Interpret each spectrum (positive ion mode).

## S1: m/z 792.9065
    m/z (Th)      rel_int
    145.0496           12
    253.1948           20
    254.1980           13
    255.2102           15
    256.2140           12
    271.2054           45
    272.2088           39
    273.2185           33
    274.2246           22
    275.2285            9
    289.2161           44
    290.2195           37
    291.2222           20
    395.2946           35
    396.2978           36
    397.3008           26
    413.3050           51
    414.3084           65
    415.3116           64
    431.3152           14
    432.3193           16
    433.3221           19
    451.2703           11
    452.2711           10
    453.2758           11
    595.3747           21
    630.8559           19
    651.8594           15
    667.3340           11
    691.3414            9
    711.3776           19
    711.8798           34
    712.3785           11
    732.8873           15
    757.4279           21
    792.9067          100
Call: No confident match or formula. RT = 5.8 min

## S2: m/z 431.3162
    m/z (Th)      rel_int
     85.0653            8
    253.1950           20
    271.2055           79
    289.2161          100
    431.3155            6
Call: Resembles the [M+H]+ spectrum of Chlorogenin (CC1CCC2(OC1)OC1CC3C4CC(O)C5CC(O)CCC5(C)C4CCC3(C)C1C2C, m/z 433.3312); the precursor differs by -H2. So [M+H]+ of C27H42O4. Reads as two fewer hydrogens (one more ring or double bond). The formula is firmer than the structure. RT = 5.8 min.
Peaks:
  431.3155: C27H43O4+ (precursor)
  289.2161: C19H29O2+
  271.2055: C19H27O+
  253.1950: C19H25+

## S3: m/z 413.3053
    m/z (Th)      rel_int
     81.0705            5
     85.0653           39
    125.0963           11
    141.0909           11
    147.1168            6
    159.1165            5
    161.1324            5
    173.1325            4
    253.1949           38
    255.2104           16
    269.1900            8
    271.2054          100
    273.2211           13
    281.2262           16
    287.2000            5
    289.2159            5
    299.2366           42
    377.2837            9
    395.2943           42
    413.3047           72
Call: Ion formula C27H41O3+; adduct and structure open. Likely class: Steroids and steroid derivatives. RT = 5.8 min.
Peaks:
  413.3047: C27H41O3+ (precursor)
  395.2943: C27H39O2+ loss of H2O
  377.2837: C27H37O+ loss of 2 H2O
  299.2366: C21H31O+
  289.2159: C19H29O2+
  287.2000: C19H27O2+
  281.2262: C21H29+
  273.2211: C19H29O+
  271.2054: C19H27O+
  269.1900: C19H25O+
  255.2104: C19H27+
  253.1949: C19H25+
  173.1325: C13H17+
  161.1324: C12H17+
  159.1165: C12H15+
  147.1168: C11H15+
  141.0909: C8H13O2+
  125.0963: C8H13O+
  85.0653: C5H9O+
  81.0705: C6H9+

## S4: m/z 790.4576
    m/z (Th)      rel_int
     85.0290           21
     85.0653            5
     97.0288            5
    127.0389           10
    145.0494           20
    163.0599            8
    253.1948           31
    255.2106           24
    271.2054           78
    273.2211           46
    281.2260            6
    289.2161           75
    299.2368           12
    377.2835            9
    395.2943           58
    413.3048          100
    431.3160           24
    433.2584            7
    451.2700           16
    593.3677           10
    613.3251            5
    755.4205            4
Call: Ion C39H68NO15+, likely [M+NH4]+ of C39H64O15; structure open. Likely class: Steroids and steroid derivatives. RT = 5.8 min.
Peaks:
  755.4205: C39H63O14+ loss of H2O + NH3
  593.3677: C33H53O9+
  451.2700: C25H39O7+
  433.2584: C25H37O6+
  431.3160: C27H43O4+
  413.3048: C27H41O3+
  395.2943: C27H39O2+
  377.2835: C27H37O+
  299.2368: C21H31O+
  289.2161: C19H29O2+
  281.2260: C21H29+
  273.2211: C19H29O+
  271.2054: C19H27O+
  255.2106: C19H27+
  253.1948: C19H25+
  163.0599: C6H11O5+
  145.0494: C6H9O4+
  127.0389: C6H7O3+
  97.0288: C5H5O2+
  85.0653: C5H9O+
  85.0290: C4H5O2+

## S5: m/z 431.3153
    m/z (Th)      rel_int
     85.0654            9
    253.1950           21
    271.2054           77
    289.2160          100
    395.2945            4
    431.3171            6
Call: Ion formula C27H43O4+; adduct and structure open. RT = 5.8 min.
Peaks:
  431.3171: C27H43O4+ (precursor)
  395.2945: C27H39O2+ loss of 2 H2O
  289.2160: C19H29O2+
  271.2054: C19H27O+
  253.1950: C19H25+
  85.0654: C5H9O+

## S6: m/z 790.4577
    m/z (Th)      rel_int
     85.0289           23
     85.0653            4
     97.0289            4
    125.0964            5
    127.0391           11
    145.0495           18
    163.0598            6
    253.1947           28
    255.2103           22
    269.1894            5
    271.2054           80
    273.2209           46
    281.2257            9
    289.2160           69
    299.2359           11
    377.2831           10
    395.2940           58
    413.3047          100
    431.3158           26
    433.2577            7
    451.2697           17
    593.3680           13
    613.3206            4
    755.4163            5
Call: Ion C39H68NO15+, likely [M+NH4]+ of C39H64O15; structure open. Likely class: Steroids and steroid derivatives. RT = 5.8 min.
Peaks:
  613.3206: C31H49O12+
  593.3680: C33H53O9+
  451.2697: C25H39O7+
  433.2577: C25H37O6+
  431.3158: C27H43O4+
  413.3047: C27H41O3+
  395.2940: C27H39O2+
  377.2831: C27H37O+
  289.2160: C19H29O2+
  281.2257: C21H29+
  273.2209: C19H29O+
  271.2054: C19H27O+
  269.1894: C19H25O+
  255.2103: C19H27+
  253.1947: C19H25+
  163.0598: C6H11O5+
  145.0495: C6H9O4+
  127.0391: C6H7O3+
  125.0964: C8H13O+
  97.0289: C5H5O2+
  85.0653: C5H9O+
  85.0289: C4H5O2+

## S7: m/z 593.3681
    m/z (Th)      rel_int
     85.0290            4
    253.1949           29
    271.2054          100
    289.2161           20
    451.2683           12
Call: Ion C33H53O9+, likely [M+H]+ of C33H52O9; structure open. Likely class: Steroids and steroid derivatives. RT = 5.8 min.
Peaks:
  451.2683: C25H39O7+
  289.2161: C19H29O2+
  271.2054: C19H27O+
  253.1949: C19H25+
  85.0290: C4H5O2+

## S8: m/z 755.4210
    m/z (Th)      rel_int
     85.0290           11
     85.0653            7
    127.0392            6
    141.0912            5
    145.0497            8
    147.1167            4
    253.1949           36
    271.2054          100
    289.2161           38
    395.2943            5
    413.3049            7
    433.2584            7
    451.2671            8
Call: Ion formula C39H63O14+; adduct and structure open. Likely class: Steroids and steroid derivatives. RT = 5.8 min.
Peaks:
  433.2584: C25H37O6+
  413.3049: C27H41O3+
  395.2943: C27H39O2+
  289.2161: C19H29O2+
  271.2054: C19H27O+
  253.1949: C19H25+
  147.1167: C11H15+
  145.0497: C6H9O4+
  141.0912: C8H13O2+
  127.0392: C6H7O3+
  85.0653: C5H9O+
  85.0290: C4H5O2+

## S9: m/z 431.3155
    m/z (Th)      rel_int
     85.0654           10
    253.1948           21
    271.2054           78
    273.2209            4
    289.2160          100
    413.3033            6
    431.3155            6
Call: Ion formula C27H43O4+; adduct and structure open. RT = 5.8 min.
Peaks:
  431.3155: C27H43O4+ (precursor)
  289.2160: C19H29O2+
  273.2209: C19H29O+
  271.2054: C19H27O+
  253.1948: C19H25+
  85.0654: C5H9O+

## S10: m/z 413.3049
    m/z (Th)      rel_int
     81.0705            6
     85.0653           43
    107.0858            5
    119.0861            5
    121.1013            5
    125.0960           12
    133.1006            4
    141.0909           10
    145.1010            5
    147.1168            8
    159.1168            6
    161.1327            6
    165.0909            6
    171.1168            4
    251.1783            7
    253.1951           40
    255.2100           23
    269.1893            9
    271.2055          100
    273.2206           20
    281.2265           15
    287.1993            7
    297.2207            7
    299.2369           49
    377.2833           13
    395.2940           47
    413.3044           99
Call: Ion formula C27H41O3+; adduct and structure open. Likely class: Steroids and steroid derivatives. RT = 5.8 min.
Peaks:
  413.3044: C27H41O3+ (precursor)
  395.2940: C27H39O2+ loss of H2O
  377.2833: C27H37O+ loss of 2 H2O
  299.2369: C21H31O+
  297.2207: C21H29O+
  281.2265: C21H29+
  273.2206: C19H29O+
  271.2055: C19H27O+
  269.1893: C19H25O+
  255.2100: C19H27+
  253.1951: C19H25+
  171.1168: C13H15+
  165.0909: C10H13O2+
  161.1327: C12H17+
  159.1168: C12H15+
  147.1168: C11H15+
  145.1010: C11H13+
  141.0909: C8H13O2+
  133.1006: C10H13+
  125.0960: C8H13O+
  121.1013: C9H13+
  119.0861: C9H11+
  107.0858: C8H11+
  85.0653: C5H9O+
  81.0705: C6H9+

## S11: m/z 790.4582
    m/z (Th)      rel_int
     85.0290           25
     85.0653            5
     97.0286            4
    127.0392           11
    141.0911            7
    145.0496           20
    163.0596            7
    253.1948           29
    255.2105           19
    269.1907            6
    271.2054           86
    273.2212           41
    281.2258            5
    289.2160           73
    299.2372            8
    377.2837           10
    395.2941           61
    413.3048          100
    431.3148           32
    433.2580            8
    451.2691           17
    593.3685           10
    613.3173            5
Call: Ion C39H68NO15+, likely [M+NH4]+ of C39H64O15; structure open. Likely class: Steroids and steroid derivatives. RT = 5.8 min.
Peaks:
  593.3685: C33H53O9+
  451.2691: C25H39O7+
  433.2580: C25H37O6+
  431.3148: C27H43O4+
  413.3048: C27H41O3+
  395.2941: C27H39O2+
  377.2837: C27H37O+
  299.2372: C21H31O+
  289.2160: C19H29O2+
  281.2258: C21H29+
  273.2212: C19H29O+
  271.2054: C19H27O+
  269.1907: C19H25O+
  255.2105: C19H27+
  253.1948: C19H25+
  163.0596: C6H11O5+
  145.0496: C6H9O4+
  141.0911: C8H13O2+
  127.0392: C6H7O3+
  97.0286: C5H5O2+
  85.0653: C5H9O+
  85.0290: C4H5O2+

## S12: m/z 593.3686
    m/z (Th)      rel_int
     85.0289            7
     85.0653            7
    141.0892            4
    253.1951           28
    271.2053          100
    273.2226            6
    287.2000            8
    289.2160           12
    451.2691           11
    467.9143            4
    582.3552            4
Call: Ion C33H53O9+, likely [M+H]+ of C33H52O9; structure open. Likely class: Steroids and steroid derivatives. RT = 5.8 min.
Peaks:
  451.2691: C25H39O7+
  289.2160: C19H29O2+
  287.2000: C19H27O2+
  271.2053: C19H27O+
  253.1951: C19H25+
  85.0653: C5H9O+
  85.0289: C4H5O2+

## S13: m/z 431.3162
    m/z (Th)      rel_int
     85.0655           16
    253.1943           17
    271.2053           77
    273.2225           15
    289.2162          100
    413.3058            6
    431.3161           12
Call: Ion formula C27H43O4+; adduct and structure open. RT = 5.8 min.
Peaks:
  431.3161: C27H43O4+ (precursor)
  413.3058: C27H41O3+ loss of H2O
  289.2162: C19H29O2+
  271.2053: C19H27O+
  253.1943: C19H25+
  85.0655: C5H9O+

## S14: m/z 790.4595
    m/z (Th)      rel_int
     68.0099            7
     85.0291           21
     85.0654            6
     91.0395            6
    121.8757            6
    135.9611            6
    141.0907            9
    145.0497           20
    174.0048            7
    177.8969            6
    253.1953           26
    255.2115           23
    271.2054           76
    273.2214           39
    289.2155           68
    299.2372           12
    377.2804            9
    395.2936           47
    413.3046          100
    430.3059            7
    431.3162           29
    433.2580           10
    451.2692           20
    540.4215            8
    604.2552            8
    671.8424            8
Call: Ion C39H68NO15+, likely [M+NH4]+ of C39H64O15; structure open. Likely class: Steroids and steroid derivatives. RT = 5.8 min.
Peaks:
  451.2692: C25H39O7+
  433.2580: C25H37O6+
  431.3162: C27H43O4+
  413.3046: C27H41O3+
  395.2936: C27H39O2+
  299.2372: C21H31O+
  289.2155: C19H29O2+
  273.2214: C19H29O+
  271.2054: C19H27O+
  255.2115: C19H27+
  253.1953: C19H25+
  145.0497: C6H9O4+
  141.0907: C8H13O2+
  91.0395: C3H7O3+
  85.0654: C5H9O+
  85.0291: C4H5O2+

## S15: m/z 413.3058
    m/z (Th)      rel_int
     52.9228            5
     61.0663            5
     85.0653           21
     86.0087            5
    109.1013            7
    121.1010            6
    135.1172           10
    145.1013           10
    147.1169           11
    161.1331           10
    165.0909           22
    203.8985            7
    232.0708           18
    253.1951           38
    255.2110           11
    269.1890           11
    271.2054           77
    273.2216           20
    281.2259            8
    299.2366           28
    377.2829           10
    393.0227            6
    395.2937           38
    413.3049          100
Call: Ion formula C27H41O3+; adduct and structure open. Likely class: Steroids and steroid derivatives. RT = 5.8 min.
Peaks:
  413.3049: C27H41O3+ (precursor)
  395.2937: C27H39O2+ loss of H2O
  377.2829: C27H37O+ loss of 2 H2O
  299.2366: C21H31O+
  281.2259: C21H29+
  273.2216: C19H29O+
  271.2054: C19H27O+
  269.1890: C19H25O+
  255.2110: C19H27+
  253.1951: C19H25+
  165.0909: C10H13O2+
  161.1331: C12H17+
  147.1169: C11H15+
  145.1013: C11H13+
  135.1172: C10H15+
  121.1010: C9H13+
  109.1013: C8H13+
  85.0653: C5H9O+

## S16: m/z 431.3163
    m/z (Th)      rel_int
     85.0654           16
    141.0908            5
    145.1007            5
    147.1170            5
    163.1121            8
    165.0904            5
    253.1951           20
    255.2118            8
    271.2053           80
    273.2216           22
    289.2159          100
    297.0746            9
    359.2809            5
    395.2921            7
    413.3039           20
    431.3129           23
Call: Ion formula C27H43O4+; adduct and structure open. RT = 5.9 min.
Peaks:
  431.3129: C27H43O4+ (precursor)
  413.3039: C27H41O3+ loss of H2O
  289.2159: C19H29O2+
  273.2216: C19H29O+
  271.2053: C19H27O+
  253.1951: C19H25+
  165.0904: C10H13O2+
  163.1121: C11H15O+
  147.1170: C11H15+
  145.1007: C11H13+
  141.0908: C8H13O2+
  85.0654: C5H9O+

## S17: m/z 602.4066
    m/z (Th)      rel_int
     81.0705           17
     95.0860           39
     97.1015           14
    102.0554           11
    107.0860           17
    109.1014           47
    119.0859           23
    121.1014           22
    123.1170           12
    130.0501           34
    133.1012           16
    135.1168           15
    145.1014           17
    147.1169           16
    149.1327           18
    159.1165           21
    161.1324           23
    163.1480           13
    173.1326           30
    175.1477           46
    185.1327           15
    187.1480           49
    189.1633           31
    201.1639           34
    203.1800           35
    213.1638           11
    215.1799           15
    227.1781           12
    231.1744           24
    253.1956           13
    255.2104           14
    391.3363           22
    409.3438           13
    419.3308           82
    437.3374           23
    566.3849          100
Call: Ion C35H56NO7+, likely [M+H]+ of C35H55NO7; structure open. RT = 5.9 min.
Peaks:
  566.3849: C35H52NO5+ loss of 2 H2O
  419.3308: C30H43O+
  391.3363: C29H43+
  255.2104: C19H27+
  253.1956: C19H25+
  231.1744: C16H23O+
  215.1799: C16H23+
  213.1638: C16H21+
  203.1800: C15H23+
  201.1639: C15H21+
  189.1633: C14H21+
  187.1480: C14H19+
  185.1327: C14H17+
  175.1477: C13H19+
  173.1326: C13H17+
  163.1480: C12H19+
  161.1324: C12H17+
  159.1165: C12H15+
  149.1327: C11H17+
  147.1169: C11H15+
  145.1014: C11H13+
  135.1168: C10H15+
  133.1012: C10H13+
  130.0501: C5H8NO3+
  123.1170: C9H15+
  121.1014: C9H13+
  119.0859: C9H11+
  109.1014: C8H13+
  107.0860: C8H11+
  102.0554: C4H8NO2+
  97.1015: C7H13+
  95.0860: C7H11+
  81.0705: C6H9+

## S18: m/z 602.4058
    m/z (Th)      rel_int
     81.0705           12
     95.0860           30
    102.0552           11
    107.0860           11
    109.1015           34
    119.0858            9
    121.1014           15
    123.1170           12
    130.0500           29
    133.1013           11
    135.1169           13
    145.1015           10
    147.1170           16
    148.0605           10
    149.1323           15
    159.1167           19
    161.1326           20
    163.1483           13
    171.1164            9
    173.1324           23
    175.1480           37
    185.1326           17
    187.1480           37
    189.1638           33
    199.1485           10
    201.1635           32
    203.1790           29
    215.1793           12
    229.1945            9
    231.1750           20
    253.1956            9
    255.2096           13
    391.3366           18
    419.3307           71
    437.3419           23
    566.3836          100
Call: Ion C35H56NO7+, likely [M+H]+ of C35H55NO7; structure open. RT = 5.9 min.
Peaks:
  566.3836: C35H52NO5+ loss of 2 H2O
  437.3419: C30H45O2+
  419.3307: C30H43O+
  391.3366: C29H43+
  253.1956: C19H25+
  231.1750: C16H23O+
  229.1945: C17H25+
  215.1793: C16H23+
  203.1790: C15H23+
  201.1635: C15H21+
  199.1485: C15H19+
  189.1638: C14H21+
  187.1480: C14H19+
  185.1326: C14H17+
  175.1480: C13H19+
  173.1324: C13H17+
  171.1164: C13H15+
  163.1483: C12H19+
  161.1326: C12H17+
  159.1167: C12H15+
  149.1323: C11H17+
  148.0605: C5H10NO4+
  147.1170: C11H15+
  145.1015: C11H13+
  135.1169: C10H15+
  133.1013: C10H13+
  130.0500: C5H8NO3+
  123.1170: C9H15+
  121.1014: C9H13+
  119.0858: C9H11+
  109.1015: C8H13+
  107.0860: C8H11+
  102.0552: C4H8NO2+
  95.0860: C7H11+
  81.0705: C6H9+

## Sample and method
Sample origin: Agave tequilana
Acquired on: Orbitrap Fusion
Material: leaf
Setting: botanical garden, adult live plants
Project: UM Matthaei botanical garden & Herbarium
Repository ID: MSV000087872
